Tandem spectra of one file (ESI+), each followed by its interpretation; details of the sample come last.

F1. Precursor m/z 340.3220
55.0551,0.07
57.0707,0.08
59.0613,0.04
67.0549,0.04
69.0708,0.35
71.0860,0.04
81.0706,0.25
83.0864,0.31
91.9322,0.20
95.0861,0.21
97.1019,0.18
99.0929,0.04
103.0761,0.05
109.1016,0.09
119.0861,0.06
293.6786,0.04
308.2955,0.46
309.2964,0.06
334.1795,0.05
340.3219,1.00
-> The ion is C21H42NO2+. Estimated probability 1.00. RT = 5.1 min.
Annotated peaks: m/z 340.3219 C21H42NO2+ precursor; m/z 308.2955 C20H38NO+; m/z 119.0861 C9H11+; m/z 109.1016 C8H13+; m/z 103.0761 C5H11O2+; m/z 97.1019 C7H13+; m/z 95.0861 C7H11+; m/z 83.0864 C6H11+; m/z 81.0706 C6H9+; m/z 71.0860 C5H11+; m/z 69.0708 C5H9+; m/z 67.0549 C5H7+; m/z 57.0707 C4H9+; m/z 55.0551 C4H7+

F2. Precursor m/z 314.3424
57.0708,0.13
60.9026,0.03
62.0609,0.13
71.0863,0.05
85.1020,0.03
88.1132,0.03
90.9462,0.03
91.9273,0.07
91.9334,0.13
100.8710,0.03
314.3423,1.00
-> Likely formula C20H43NO ([M+H]+, ion C20H44NO+). Estimated probability 0.92. RT = 5.1 min.
Annotated peaks: m/z 314.3423 C20H44NO+ precursor; m/z 88.1132 C5H14N+; m/z 85.1020 C6H13+; m/z 71.0863 C5H11+; m/z 62.0609 C2H8NO+; m/z 57.0708 C4H9+

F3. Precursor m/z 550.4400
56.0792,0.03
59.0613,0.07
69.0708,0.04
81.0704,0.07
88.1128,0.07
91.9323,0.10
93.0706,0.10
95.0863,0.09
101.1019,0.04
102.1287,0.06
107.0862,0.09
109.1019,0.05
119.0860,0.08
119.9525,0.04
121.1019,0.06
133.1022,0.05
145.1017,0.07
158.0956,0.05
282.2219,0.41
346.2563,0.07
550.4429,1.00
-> Formula C30H53F2N7 ([M+H]+), rings plus double bonds: 7. No structure assigned. RT = 6.2 min.
Annotated peaks: m/z 550.4429 C30H54F2N7+ precursor; m/z 346.2563 C15H30F2N7+; m/z 145.1017 C11H13+; m/z 133.1022 C10H13+; m/z 121.1019 C9H13+; m/z 119.0860 C9H11+; m/z 109.1019 C8H13+; m/z 107.0862 C8H11+; m/z 102.1287 C6H16N+; m/z 95.0863 C7H11+; m/z 93.0706 C7H9+; m/z 88.1128 C5H14N+; m/z 81.0704 C6H9+; m/z 69.0708 C5H9+; m/z 59.0613 C2H7N2+

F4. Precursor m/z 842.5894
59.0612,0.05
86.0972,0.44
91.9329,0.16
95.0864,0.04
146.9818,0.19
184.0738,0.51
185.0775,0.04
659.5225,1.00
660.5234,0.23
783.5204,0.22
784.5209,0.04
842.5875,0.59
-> Best formula C44H86NO10P as [M+Na]+; not identified further. RT = 6.5 min.
Annotated peaks: m/z 842.5875 C44H86NNaO10P+ precursor; m/z 783.5204 C41H77NaO10P+; m/z 146.9818 C2H5NaO4P+; m/z 86.0972 C5H12N+

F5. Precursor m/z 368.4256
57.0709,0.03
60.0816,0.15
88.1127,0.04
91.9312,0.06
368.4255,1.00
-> The ion is C25H54N+. Estimated probability 0.93. RT = 7.7 min.
Annotated peaks: m/z 368.4255 C25H54N+ precursor; m/z 88.1127 C5H14N+; m/z 60.0816 C3H10N+; m/z 57.0709 C4H9+
Possible structures for C25H54N [M]+ (probability): docosyl(trimethyl)azanium, CCCCCCCCCCCCCCCCCCCCCC[N+](C)(C)C (25%); none of these (75%)

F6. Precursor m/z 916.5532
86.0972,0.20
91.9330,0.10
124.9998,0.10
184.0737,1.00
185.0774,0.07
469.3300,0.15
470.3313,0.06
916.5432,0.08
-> No annotation. RT = 8.9 min

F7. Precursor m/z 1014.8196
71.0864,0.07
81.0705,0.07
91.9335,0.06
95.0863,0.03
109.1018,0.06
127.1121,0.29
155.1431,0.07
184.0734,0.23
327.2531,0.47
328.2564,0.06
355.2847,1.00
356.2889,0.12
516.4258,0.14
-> Ion formula probably C58H112NO12+. RT = 10.5 min.
Annotated peaks: m/z 355.2847 C21H39O4+; m/z 327.2531 C19H35O4+; m/z 155.1431 C10H19O+; m/z 127.1121 C8H15O+; m/z 109.1018 C8H13+; m/z 81.0705 C6H9+; m/z 71.0864 C5H11+

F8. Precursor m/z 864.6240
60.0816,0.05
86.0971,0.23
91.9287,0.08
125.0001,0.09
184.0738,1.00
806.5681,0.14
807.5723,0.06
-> No confident match or formula. RT = 11.0 min

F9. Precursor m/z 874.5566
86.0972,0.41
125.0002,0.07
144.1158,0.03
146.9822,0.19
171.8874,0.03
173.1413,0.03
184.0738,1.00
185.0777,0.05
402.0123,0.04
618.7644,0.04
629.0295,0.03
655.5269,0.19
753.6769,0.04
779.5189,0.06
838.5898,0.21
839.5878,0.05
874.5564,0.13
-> The ion is C47H82NNaO10P+. Class: Glycerophospholipids. This ion alone may not settle the call. Estimated probability 0.91. RT = 11.9 min.
Annotated peaks: m/z 874.5564 C47H82NNaO10P+ precursor; m/z 779.5189 C42H77NaO9P+; m/z 146.9822 C2H5NaO4P+; m/z 86.0972 C5H12N+

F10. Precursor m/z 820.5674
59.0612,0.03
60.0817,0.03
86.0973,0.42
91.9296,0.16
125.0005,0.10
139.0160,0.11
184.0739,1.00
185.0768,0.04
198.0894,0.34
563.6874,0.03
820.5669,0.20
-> No annotation. RT = 12.0 min

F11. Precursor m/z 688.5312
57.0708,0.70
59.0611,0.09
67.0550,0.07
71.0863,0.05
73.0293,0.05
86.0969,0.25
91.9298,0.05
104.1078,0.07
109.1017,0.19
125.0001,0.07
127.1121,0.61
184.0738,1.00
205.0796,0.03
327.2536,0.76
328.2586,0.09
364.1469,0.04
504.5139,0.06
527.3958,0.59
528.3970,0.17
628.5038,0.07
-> ether phosphatidylcholine; PC O-30:2; C38H74NO7P; [M+H]+. Sum composition; the individual chains are not resolved. RT = 12.2 min.
Annotated peaks: m/z 504.5139 C34H66NO+; m/z 327.2536 C19H35O4+; m/z 184.0738 C5H15NO4P+; m/z 127.1121 C8H15O+; m/z 125.0001 C2H6O4P+; m/z 109.1017 C8H13+; m/z 104.1078 C5H14NO+; m/z 86.0969 C5H12N+; m/z 73.0293 C3H5O2+; m/z 71.0863 C5H11+; m/z 67.0550 C5H7+; m/z 57.0708 C4H9+

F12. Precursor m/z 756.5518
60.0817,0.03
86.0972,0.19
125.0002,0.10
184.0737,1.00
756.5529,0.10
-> [M+H]+ of PC 34:3, C42H78NO8P. Estimated probability 0.98. RT = 12.3 min.
Annotated peaks: m/z 756.5529 C42H79NO8P+ precursor; m/z 184.0737 C5H15NO4P+; m/z 125.0002 C2H6O4P+; m/z 86.0972 C5H12N+

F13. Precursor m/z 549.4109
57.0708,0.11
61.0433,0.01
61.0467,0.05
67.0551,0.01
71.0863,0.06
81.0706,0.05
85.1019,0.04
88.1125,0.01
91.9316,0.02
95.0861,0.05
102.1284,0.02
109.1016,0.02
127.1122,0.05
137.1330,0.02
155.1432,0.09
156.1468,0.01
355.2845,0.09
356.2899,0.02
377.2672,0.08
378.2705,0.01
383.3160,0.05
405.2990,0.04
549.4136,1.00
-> Likely formula C31H58O6 ([M+Na]+, ion C31H58NaO6+). Estimated probability 0.93. RT = 12.3 min.
Annotated peaks: m/z 549.4136 C31H58NaO6+ precursor; m/z 405.2990 C23H42NaO4+; m/z 377.2672 C21H38NaO4+; m/z 155.1432 C10H19O+; m/z 137.1330 C10H17+; m/z 127.1122 C8H15O+; m/z 109.1016 C8H13+; m/z 95.0861 C7H11+; m/z 85.1019 C6H13+; m/z 81.0706 C6H9+; m/z 71.0863 C5H11+; m/z 67.0551 C5H7+; m/z 57.0708 C4H9+

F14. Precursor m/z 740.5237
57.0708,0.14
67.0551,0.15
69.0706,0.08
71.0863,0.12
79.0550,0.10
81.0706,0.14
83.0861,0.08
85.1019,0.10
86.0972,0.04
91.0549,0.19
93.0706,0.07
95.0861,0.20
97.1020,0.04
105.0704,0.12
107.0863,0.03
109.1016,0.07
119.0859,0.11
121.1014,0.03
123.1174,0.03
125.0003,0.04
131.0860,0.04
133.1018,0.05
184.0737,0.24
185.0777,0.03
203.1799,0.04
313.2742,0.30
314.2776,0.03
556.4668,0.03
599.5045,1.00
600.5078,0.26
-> The ion is C41H75NO8P+. Estimated probability 1.00. RT = 12.5 min.
Annotated peaks: m/z 599.5045 C39H67O4+; m/z 313.2742 C19H37O3+; m/z 184.0737 C5H15NO4P+; m/z 133.1018 C10H13+; m/z 119.0859 C9H11+; m/z 109.1016 C8H13+; m/z 105.0704 C8H9+; m/z 95.0861 C7H11+; m/z 93.0706 C7H9+; m/z 91.0549 C7H7+; m/z 85.1019 C6H13+; m/z 83.0861 C6H11+; m/z 81.0706 C6H9+; m/z 79.0550 C6H7+; m/z 71.0863 C5H11+; m/z 69.0706 C5H9+; m/z 67.0551 C5H7+; m/z 57.0708 C4H9+

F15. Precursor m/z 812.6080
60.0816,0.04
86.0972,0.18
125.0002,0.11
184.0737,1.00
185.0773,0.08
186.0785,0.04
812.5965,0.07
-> [M+H]+ of PC 38:3, C46H86NO8P. Estimated probability 0.97. RT = 12.5 min.
Annotated peaks: m/z 184.0737 C5H15NO4P+; m/z 125.0002 C2H6O4P+; m/z 86.0972 C5H12N+

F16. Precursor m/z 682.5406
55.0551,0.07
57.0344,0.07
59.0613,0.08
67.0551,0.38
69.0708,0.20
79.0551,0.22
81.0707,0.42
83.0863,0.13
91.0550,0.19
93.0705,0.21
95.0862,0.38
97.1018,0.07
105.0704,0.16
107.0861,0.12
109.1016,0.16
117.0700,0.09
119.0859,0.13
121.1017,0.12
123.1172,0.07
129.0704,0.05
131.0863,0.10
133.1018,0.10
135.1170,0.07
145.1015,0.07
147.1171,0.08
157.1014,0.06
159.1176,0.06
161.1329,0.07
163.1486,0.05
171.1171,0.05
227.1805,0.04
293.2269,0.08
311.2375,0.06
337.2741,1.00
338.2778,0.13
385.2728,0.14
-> C43H68O5, [M+NH4]+: DG 18:2_22:6 or an isomer (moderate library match). Double-bond positions are not determined. RT = 12.8 min.
Annotated peaks: m/z 385.2728 C25H37O3+; m/z 337.2741 C21H37O3+; m/z 311.2375 C22H31O+; m/z 293.2269 C22H29+; m/z 227.1805 C17H23+; m/z 171.1171 C13H15+; m/z 161.1329 C12H17+; m/z 159.1176 C12H15+; m/z 157.1014 C12H13+; m/z 147.1171 C11H15+; m/z 145.1015 C11H13+; m/z 133.1018 C10H13+; m/z 131.0863 C10H11+; m/z 129.0704 C10H9+; m/z 123.1172 C9H15+; m/z 121.1017 C9H13+; m/z 119.0859 C9H11+; m/z 117.0700 C9H9+; m/z 109.1016 C8H13+; m/z 107.0861 C8H11+; m/z 105.0704 C8H9+; m/z 95.0862 C7H11+; m/z 93.0705 C7H9+; m/z 83.0863 C6H11+; m/z 81.0707 C6H9+; m/z 79.0551 C6H7+

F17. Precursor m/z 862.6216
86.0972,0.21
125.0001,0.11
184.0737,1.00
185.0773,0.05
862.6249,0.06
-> Not annotated. RT = 13.0 min

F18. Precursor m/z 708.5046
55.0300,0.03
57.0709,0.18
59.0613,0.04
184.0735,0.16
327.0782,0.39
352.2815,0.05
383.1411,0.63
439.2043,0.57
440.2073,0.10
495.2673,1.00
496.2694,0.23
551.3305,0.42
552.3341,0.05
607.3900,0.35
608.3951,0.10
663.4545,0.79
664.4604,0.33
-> Unassigned. RT = 13.1 min

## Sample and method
Organism: Homo sapiens
Acquired on: Q-Exactive
Preparation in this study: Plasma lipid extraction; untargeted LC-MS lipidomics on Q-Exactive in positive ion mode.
Method: positive mode LC-MS, Q-Exactive
Clinical group: early-stage lung cancer
Material: plasma
Data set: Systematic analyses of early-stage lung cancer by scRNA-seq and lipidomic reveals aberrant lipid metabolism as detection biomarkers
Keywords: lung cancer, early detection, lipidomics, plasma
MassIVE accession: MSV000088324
